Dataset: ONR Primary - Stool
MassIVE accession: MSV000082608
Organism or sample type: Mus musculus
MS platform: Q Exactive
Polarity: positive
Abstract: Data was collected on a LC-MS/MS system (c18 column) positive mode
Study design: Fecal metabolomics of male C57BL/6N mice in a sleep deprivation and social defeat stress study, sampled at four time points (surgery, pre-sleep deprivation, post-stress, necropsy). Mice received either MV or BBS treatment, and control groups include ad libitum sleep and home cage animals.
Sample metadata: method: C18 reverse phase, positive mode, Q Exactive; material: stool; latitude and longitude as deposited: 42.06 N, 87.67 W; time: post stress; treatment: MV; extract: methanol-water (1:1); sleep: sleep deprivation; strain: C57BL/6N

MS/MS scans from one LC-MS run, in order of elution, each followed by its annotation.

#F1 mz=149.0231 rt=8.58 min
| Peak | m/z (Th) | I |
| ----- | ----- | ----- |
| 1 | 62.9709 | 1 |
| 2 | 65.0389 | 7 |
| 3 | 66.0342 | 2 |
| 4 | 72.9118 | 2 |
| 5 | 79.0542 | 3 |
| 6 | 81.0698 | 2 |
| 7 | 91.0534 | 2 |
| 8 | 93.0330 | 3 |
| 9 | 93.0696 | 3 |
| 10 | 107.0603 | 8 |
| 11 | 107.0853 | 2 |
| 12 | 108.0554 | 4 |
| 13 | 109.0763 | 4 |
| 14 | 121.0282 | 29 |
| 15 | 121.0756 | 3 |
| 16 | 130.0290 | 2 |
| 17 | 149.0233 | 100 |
Composition C8H5O3+; not identified further.
Peaks:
- 65.0389 C5H5+ (C3O3 lost)
- 93.0330 C6H5O+ (C2O2 lost)
- 121.0282 C7H5O2+ (CO lost)
- 149.0233 precursor

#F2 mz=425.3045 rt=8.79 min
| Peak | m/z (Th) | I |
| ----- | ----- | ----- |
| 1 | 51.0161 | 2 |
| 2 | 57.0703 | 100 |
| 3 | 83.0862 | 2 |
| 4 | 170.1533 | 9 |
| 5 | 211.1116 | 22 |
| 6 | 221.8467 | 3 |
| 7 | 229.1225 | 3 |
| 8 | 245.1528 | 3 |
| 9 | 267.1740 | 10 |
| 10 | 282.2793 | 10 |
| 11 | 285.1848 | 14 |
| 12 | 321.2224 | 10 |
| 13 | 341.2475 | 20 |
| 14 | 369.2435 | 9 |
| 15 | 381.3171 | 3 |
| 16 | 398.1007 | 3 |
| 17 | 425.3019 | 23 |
Tentative composition C28H41O3+.
Peaks:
- 57.0703 C4H9+
- 211.1116 C15H15O+
- 267.1740 C19H23O+
- 285.1848 C19H25O2+
- 321.2224 C23H29O+
- 341.2475 C23H33O2+ (C5H8O lost)
- 369.2435 C24H33O3+ (C4H8 lost)
- 425.3019 precursor

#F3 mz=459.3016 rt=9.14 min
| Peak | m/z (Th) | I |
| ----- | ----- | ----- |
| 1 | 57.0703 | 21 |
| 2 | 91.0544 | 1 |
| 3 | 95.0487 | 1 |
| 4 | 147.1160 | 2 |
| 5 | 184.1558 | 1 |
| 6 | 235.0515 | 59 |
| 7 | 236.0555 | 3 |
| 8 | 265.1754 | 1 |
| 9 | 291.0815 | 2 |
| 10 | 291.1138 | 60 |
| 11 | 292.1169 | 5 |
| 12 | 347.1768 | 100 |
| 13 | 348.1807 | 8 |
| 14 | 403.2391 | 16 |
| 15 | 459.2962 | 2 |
Ion C28H44O3P+, likely [M+H]+ of C28H43O3P; structure open.
Chance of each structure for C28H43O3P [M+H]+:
- bis(2,4-ditert-butylphenyl) hydrogen phosphite, CC(C)(C)c1ccc(OP(O)Oc2ccc(C(C)(C)C)cc2C(C)(C)C)c(C(C)(C)C)c1 (0.49)
- bis(3,5-ditert-butylphenyl) hydrogen phosphite, CC(C)(C)c1cc(OP(O)Oc2cc(C(C)(C)C)cc(C(C)(C)C)c2)cc(C(C)(C)C)c1 (0.03)
- bis(3,4-ditert-butylphenyl) hydrogen phosphite, CC(C)(C)c1ccc(OP(O)Oc2ccc(C(C)(C)C)c(C(C)(C)C)c2)cc1C(C)(C)C (0.03)
- none of these (0.45)
Peaks:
- 57.0703 C4H9+
- 235.0515 C12H12O3P+
- 291.1138 C16H20O3P+
- 347.1768 C20H28O3P+
- 403.2391 C24H36O3P+ (C4H8 lost)

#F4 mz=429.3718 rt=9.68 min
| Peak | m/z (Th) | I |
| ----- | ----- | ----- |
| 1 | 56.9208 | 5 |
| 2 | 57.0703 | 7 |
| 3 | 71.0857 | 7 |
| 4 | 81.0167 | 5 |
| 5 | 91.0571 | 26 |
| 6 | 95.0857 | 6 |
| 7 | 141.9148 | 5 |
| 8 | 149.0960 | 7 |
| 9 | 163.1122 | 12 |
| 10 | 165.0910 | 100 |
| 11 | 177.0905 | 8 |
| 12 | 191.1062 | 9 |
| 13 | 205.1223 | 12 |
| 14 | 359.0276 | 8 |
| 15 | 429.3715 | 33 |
Composition C29H49O2+; not identified further.
Peaks:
- 57.0703 C4H9+
- 71.0857 C5H11+
- 95.0857 C7H11+
- 149.0960 C10H13O+
- 163.1122 C11H15O+
- 165.0910 C10H13O2+
- 177.0905 C11H13O2+
- 191.1062 C12H15O2+
- 205.1223 C13H17O2+
- 429.3715 precursor

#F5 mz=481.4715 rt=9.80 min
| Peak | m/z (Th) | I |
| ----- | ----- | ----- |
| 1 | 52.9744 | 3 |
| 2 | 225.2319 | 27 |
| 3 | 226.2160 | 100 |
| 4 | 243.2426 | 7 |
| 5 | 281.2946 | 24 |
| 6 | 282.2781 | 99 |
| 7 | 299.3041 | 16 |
Ion C30H61N2O2+, likely [M+H]+ of C30H60N2O2; structure open.
Chance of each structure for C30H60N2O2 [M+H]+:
- CCCCCCCCCCCCCCCC(=O)NCCNC(=O)CCCCCCCCCCC (in silico) (0.18)
- none of these (0.82)
Peaks:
- 225.2319 C14H29N2+
- 226.2160 C14H28NO+
- 243.2426 C14H31N2O+
- 281.2946 C18H37N2+
- 282.2781 C18H36NO+

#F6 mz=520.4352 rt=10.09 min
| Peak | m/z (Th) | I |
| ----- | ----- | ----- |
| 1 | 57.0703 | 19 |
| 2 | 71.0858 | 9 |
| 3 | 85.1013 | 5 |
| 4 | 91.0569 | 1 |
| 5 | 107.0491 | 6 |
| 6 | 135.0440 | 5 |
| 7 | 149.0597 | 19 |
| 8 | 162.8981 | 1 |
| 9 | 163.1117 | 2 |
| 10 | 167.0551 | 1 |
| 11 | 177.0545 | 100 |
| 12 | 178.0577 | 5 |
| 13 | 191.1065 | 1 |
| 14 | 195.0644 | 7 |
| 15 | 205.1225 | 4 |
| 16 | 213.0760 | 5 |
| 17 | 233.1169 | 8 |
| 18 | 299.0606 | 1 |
Ion C32H58NO4+, likely [M+NH4]+ of C32H54O4; structure open.
Peaks:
- 57.0703 C4H9+
- 71.0858 C5H11+
- 85.1013 C6H13+
- 107.0491 C7H7O+
- 135.0440 C8H7O2+
- 149.0597 C9H9O2+
- 177.0545 C10H9O3+
- 195.0644 C10H11O4+
- 205.1225 C13H17O2+
- 233.1169 C14H17O3+

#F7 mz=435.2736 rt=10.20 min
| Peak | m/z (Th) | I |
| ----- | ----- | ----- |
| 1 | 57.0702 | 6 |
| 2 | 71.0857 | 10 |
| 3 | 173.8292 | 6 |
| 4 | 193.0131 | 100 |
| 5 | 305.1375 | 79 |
Ion C25H39O6+, likely [M+H]+ of C25H38O6; structure open.
Chance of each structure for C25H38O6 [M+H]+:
- 2,5-bis(2-ethylhexoxycarbonyl)benzoic acid, CCCCC(CC)COC(=O)c1ccc(C(=O)OCC(CC)CCCC)c(C(=O)O)c1 (0.10)
- 2,4-Di-(2-ethylhexyl) trimellitate, CCCCC(CC)COC(=O)c1ccc(C(=O)O)c(C(=O)OCC(CC)CCCC)c1 (0.06)
- 3,4-bis(2-ethylhexoxycarbonyl)benzoic acid, CCCCC(CC)COC(=O)c1ccc(C(=O)O)cc1C(=O)OCC(CC)CCCC (0.06)
- 2,5-bis(octoxycarbonyl)benzoic acid, CCCCCCCCOC(=O)c1ccc(C(=O)OCCCCCCCC)c(C(=O)O)c1 (0.04)
- none of these (0.74)
Peaks:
- 57.0702 C4H9+
- 71.0857 C5H11+
- 193.0131 C9H5O5+
- 305.1375 C17H21O5+

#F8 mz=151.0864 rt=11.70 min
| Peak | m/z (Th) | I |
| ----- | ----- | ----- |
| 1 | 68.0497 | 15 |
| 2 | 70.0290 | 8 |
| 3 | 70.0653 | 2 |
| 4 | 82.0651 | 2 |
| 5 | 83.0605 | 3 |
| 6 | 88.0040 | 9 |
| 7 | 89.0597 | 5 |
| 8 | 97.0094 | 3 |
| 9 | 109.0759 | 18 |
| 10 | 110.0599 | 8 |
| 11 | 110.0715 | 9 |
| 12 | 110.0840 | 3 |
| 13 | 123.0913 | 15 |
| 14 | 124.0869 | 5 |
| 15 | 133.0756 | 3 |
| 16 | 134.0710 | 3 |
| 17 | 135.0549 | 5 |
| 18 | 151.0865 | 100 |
Composition C8H11N2O+; not identified further.
Peaks:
- 68.0497 C4H6N+ (C4H5NO lost)
- 70.0290 C3H4NO+ (C5H7N lost)
- 70.0653 C4H8N+ (C4H3NO lost)
- 82.0651 C5H8N+ (C3H3NO lost)
- 83.0605 C4H7N2+ (C4H4O lost)
- 109.0759 C6H9N2+ (C2H2O lost)
- 110.0599 C6H8NO+ (C2H3N lost)
- 123.0913 C7H11N2+ (CO lost)
- 133.0756 C8H9N2+ (H2O lost)
- 135.0549 C7H7N2O+ (CH4 lost)
- 151.0865 precursor

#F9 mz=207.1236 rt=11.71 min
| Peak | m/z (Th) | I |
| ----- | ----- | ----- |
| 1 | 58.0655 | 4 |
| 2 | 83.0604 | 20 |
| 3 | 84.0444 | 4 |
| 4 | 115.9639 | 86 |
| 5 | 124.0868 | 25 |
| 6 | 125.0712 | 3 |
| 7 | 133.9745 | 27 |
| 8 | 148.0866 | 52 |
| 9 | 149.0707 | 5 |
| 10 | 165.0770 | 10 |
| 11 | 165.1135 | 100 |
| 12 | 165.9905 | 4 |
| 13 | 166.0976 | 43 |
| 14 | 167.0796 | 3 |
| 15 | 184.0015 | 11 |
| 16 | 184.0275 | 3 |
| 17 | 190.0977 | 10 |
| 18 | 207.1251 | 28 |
Composition C10H15N4O+; not identified further.
Peaks:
- 83.0604 C4H7N2+
- 84.0444 C4H6NO+
- 124.0868 C6H10N3+ (C4H5NO lost)
- 148.0866 C8H10N3+ (C2H5NO lost)
- 149.0707 C8H9N2O+ (C2H6N2 lost)
- 165.0770 C7H9N4O+ (C3H6 lost)
- 165.1135 C8H13N4+ (C2H2O lost)
- 166.0976 C8H12N3O+ (C2H3N lost)
- 190.0977 C10H12N3O+ (NH3 lost)
- 207.1251 precursor

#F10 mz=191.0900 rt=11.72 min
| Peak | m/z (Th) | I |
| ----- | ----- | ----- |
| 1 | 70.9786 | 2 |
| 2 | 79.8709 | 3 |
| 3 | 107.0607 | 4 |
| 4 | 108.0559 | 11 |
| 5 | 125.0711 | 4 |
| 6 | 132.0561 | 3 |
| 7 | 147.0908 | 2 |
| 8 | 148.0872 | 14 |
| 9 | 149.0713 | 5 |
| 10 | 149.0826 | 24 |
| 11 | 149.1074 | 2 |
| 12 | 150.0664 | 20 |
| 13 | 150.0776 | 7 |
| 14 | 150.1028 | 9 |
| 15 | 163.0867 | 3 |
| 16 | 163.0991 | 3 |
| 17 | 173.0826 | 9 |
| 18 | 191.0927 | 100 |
Composition C9H11N4O+; not identified further.
Peaks:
- 107.0607 C6H7N2+ (C3H4N2O lost)
- 108.0559 C5H6N3+ (C4H5NO lost)
- 125.0711 C6H9N2O+ (C3H2N2 lost)
- 132.0561 C7H6N3+ (C2H5NO lost)
- 148.0872 C8H10N3+ (HNCO lost)
- 149.0713 C8H9N2O+ (CH2N2 lost)
- 149.0826 C7H9N4+ (C2H2O lost)
- 150.0664 C7H8N3O+ (C2H3N lost)
- 173.0826 C9H9N4+ (H2O lost)
- 191.0927 precursor

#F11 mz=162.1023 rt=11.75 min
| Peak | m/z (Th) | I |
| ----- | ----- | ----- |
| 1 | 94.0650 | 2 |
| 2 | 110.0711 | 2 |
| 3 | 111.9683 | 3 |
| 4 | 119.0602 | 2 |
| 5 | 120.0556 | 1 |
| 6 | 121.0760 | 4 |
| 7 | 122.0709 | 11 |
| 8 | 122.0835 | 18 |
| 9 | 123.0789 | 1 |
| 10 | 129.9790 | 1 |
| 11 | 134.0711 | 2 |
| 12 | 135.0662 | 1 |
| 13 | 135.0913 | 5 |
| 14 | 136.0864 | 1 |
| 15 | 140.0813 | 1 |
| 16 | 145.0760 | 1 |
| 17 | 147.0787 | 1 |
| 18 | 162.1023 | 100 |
Composition C9H12N3+; not identified further.
Peaks:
- 94.0650 C6H8N+ (C3H4N2 lost)
- 110.0711 C5H8N3+ (C4H4 lost)
- 119.0602 C7H7N2+ (C2H5N lost)
- 121.0760 C7H9N2+ (C2H3N lost)
- 122.0709 C6H8N3+ (C3H4 lost)
- 122.0835 C7H10N2+•
- 134.0711 C7H8N3+ (C2H4 lost)
- 135.0913 C8H11N2+ (HCN lost)
- 136.0864 C7H10N3+ (C2H2 lost)
- 145.0760 C9H9N2+ (NH3 lost)
- 162.1023 precursor

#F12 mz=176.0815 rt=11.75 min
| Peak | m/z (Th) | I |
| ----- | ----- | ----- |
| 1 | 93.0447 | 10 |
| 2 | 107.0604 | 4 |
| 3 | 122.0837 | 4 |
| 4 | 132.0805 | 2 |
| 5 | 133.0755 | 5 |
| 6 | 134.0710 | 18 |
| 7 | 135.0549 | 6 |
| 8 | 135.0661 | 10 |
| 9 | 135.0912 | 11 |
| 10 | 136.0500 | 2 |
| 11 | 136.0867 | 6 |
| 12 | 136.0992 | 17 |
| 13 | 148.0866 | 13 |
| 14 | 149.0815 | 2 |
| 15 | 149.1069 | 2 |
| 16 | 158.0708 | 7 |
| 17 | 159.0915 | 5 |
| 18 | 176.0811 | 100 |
Composition C9H10N3O+; not identified further.
Peaks:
- 93.0447 C5H5N2+ (C4H5NO lost)
- 107.0604 C6H7N2+ (C3H3NO lost)
- 122.0837 C7H10N2+•
- 133.0755 C8H9N2+ (HNCO lost)
- 134.0710 C7H8N3+ (C2H2O lost)
- 135.0549 C7H7N2O+ (C2H3N lost)
- 136.0500 C6H6N3O+ (C3H4 lost)
- 148.0866 C8H10N3+ (CO lost)
- 158.0708 C9H8N3+ (H2O lost)
- 176.0811 precursor

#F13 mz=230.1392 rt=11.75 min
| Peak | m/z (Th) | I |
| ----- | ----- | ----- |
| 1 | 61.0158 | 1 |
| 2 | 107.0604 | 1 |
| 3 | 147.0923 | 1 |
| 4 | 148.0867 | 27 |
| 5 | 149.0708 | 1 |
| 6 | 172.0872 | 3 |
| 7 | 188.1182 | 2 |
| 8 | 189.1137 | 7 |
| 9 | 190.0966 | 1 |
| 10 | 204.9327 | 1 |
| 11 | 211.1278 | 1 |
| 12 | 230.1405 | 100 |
Ion C12H16N5+, likely [M+H]+ of C12H15N5; structure open.
Chance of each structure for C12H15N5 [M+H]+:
- Cc1cc(Nc2cc(C)nc(C)n2)nc(C)n1 (0.32)
- none of these (0.68)
Peaks:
- 107.0604 C6H7N2+
- 148.0867 C8H10N3+ (C4H6N2 lost)
- 172.0872 C10H10N3+ (C2H6N2 lost)
- 188.1182 C11H14N3+ (CH2N2 lost)
- 189.1137 C10H13N4+ (C2H3N lost)
- 230.1405 precursor

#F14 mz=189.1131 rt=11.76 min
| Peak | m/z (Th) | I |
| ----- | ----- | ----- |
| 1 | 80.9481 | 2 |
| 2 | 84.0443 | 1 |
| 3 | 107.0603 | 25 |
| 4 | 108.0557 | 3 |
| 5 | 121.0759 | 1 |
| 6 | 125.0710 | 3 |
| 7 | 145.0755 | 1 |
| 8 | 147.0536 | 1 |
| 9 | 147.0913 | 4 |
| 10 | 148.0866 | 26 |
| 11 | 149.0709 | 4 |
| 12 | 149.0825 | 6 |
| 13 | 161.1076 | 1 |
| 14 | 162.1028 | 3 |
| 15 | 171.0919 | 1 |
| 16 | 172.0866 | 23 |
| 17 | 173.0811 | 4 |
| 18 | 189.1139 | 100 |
Composition C10H13N4+; not identified further.
Peaks:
- 107.0603 C6H7N2+ (C4H6N2 lost)
- 108.0557 C5H6N3+ (C5H7N lost)
- 147.0913 C9H11N2+ (CH2N2 lost)
- 148.0866 C8H10N3+ (C2H3N lost)
- 149.0825 C7H9N4+ (C3H4 lost)
- 162.1028 C9H12N3+ (HCN lost)
- 172.0866 C10H10N3+ (NH3 lost)
- 173.0811 C9H9N4+ (CH4 lost)
- 189.1139 precursor

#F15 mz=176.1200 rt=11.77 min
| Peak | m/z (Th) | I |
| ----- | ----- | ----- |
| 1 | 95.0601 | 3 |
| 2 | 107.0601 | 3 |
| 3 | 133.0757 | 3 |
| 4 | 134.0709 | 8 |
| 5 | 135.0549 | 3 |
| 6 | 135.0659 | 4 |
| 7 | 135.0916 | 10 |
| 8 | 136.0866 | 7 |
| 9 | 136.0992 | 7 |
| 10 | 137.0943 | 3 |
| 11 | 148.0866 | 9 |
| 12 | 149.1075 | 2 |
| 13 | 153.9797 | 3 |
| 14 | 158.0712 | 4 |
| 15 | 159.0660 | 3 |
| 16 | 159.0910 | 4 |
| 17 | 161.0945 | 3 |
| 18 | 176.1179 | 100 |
Composition C10H14N3+; not identified further.
Peaks:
- 95.0601 C5H7N2+ (C5H7N lost)
- 107.0601 C6H7N2+ (C4H7N lost)
- 133.0757 C8H9N2+ (C2H5N lost)
- 134.0709 C7H8N3+ (C3H6 lost)
- 135.0916 C8H11N2+ (C2H3N lost)
- 136.0866 C7H10N3+ (C3H4 lost)
- 136.0992 C8H12N2+•
- 137.0943 C7H11N3+•
- 148.0866 C8H10N3+ (C2H4 lost)
- 149.1075 C9H13N2+ (HCN lost)
- 159.0910 C10H11N2+ (NH3 lost)
- 161.0945 C9H11N3+•
- 176.1179 precursor

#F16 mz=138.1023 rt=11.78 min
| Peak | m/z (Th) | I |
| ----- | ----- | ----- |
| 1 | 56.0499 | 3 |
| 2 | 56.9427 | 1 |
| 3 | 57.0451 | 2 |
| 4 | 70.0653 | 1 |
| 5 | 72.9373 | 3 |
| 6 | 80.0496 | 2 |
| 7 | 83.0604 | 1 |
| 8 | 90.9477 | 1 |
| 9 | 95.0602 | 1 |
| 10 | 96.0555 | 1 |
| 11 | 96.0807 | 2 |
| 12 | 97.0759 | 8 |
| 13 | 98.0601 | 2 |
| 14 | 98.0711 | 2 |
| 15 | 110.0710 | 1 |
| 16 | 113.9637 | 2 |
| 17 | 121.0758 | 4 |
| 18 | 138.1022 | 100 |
Composition C7H12N3+; not identified further.
Peaks:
- 56.0499 C3H6N+ (C4H6N2 lost)
- 57.0451 C2H5N2+ (C5H7N lost)
- 70.0653 C4H8N+ (C3H4N2 lost)
- 80.0496 C5H6N+ (C2H6N2 lost)
- 83.0604 C4H7N2+ (C3H5N lost)
- 95.0602 C5H7N2+ (C2H5N lost)
- 96.0555 C4H6N3+ (C3H6 lost)
- 96.0807 C6H10N+ (CH2N2 lost)
- 97.0759 C5H9N2+ (C2H3N lost)
- 98.0711 C4H8N3+ (C3H4 lost)
- 110.0710 C5H8N3+ (C2H4 lost)
- 121.0758 C7H9N2+ (NH3 lost)
- 138.1022 precursor

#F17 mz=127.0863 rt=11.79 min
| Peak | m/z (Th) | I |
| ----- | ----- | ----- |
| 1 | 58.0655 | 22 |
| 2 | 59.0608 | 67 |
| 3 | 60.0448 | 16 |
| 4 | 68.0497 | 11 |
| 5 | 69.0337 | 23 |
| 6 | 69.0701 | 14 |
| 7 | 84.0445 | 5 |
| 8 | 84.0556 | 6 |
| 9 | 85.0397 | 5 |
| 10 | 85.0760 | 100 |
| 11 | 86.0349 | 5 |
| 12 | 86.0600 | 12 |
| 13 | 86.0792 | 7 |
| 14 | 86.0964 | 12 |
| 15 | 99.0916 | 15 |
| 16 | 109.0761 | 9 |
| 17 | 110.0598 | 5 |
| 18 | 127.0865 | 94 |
Composition C6H11N2O+; not identified further.
Peaks:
- 58.0655 C3H8N+ (C3H3NO lost)
- 59.0608 C2H7N2+ (C4H4O lost)
- 60.0448 C2H6NO+ (C4H5N lost)
- 68.0497 C4H6N+ (C2H5NO lost)
- 69.0337 C4H5O+ (C2H6N2 lost)
- 69.0701 C5H9+ (CH2N2O lost)
- 84.0445 C4H6NO+ (C2H5N lost)
- 85.0397 C3H5N2O+ (C3H6 lost)
- 85.0760 C4H9N2+ (C2H2O lost)
- 86.0600 C4H8NO+ (C2H3N lost)
- 99.0916 C5H11N2+ (CO lost)
- 109.0761 C6H9N2+ (H2O lost)
- 110.0598 C6H8NO+ (NH3 lost)
- 127.0865 precursor

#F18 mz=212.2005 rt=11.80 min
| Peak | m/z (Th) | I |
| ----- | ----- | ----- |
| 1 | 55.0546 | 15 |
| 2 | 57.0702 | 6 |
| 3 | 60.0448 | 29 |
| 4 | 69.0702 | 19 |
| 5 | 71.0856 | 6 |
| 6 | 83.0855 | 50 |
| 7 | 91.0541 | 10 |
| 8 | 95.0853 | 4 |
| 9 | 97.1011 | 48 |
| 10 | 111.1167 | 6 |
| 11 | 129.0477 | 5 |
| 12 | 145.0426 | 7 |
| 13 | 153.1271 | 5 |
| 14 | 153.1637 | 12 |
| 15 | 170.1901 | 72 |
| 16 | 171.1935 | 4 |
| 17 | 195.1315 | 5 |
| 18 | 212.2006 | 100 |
Composition C13H26NO+; not identified further.
Peaks:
- 55.0546 C4H7+
- 57.0702 C4H9+
- 60.0448 C2H6NO+
- 69.0702 C5H9+
- 71.0856 C5H11+
- 83.0855 C6H11+
- 91.0541 C7H7+
- 95.0853 C7H11+
- 97.1011 C7H13+
- 111.1167 C8H15+
- 153.1271 C10H17O+ (C3H9N lost)
- 153.1637 C11H21+ (C2H5NO lost)
- 170.1901 C11H24N+ (C2H2O lost)
- 212.2006 precursor

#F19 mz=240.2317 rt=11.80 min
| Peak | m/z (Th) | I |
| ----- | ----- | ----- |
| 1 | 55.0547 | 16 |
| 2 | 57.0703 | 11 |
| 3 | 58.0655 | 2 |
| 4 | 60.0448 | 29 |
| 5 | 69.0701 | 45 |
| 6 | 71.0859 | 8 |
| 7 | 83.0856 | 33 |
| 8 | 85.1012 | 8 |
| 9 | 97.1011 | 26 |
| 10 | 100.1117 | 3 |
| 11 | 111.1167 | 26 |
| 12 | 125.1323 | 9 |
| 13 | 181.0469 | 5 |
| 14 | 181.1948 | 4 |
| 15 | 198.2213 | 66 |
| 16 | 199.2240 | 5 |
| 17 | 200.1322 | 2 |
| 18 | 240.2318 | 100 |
Composition C15H30NO+; not identified further.
Peaks:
- 55.0547 C4H7+
- 57.0703 C4H9+
- 60.0448 C2H6NO+
- 69.0701 C5H9+
- 71.0859 C5H11+
- 83.0856 C6H11+
- 85.1012 C6H13+
- 97.1011 C7H13+
- 111.1167 C8H15+
- 125.1323 C9H17+
- 181.1948 C13H25+ (C2H5NO lost)
- 198.2213 C13H28N+ (C2H2O lost)
- 240.2318 precursor

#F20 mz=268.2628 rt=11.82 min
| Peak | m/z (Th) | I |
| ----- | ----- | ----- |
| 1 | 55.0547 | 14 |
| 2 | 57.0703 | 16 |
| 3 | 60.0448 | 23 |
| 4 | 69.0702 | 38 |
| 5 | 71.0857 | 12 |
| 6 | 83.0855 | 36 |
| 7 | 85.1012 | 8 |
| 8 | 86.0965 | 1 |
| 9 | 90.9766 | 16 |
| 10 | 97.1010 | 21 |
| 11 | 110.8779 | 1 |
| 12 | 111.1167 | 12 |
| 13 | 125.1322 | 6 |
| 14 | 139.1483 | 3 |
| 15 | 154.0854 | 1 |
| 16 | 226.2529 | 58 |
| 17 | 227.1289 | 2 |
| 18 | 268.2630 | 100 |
Tentative composition C17H34NO+.
Peaks:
- 55.0547 C4H7+
- 57.0703 C4H9+
- 60.0448 C2H6NO+
- 69.0702 C5H9+
- 71.0857 C5H11+
- 83.0855 C6H11+
- 85.1012 C6H13+
- 97.1010 C7H13+
- 111.1167 C8H15+
- 125.1322 C9H17+
- 139.1483 C10H19+
- 226.2529 C15H32N+ (C2H2O lost)
- 268.2630 precursor
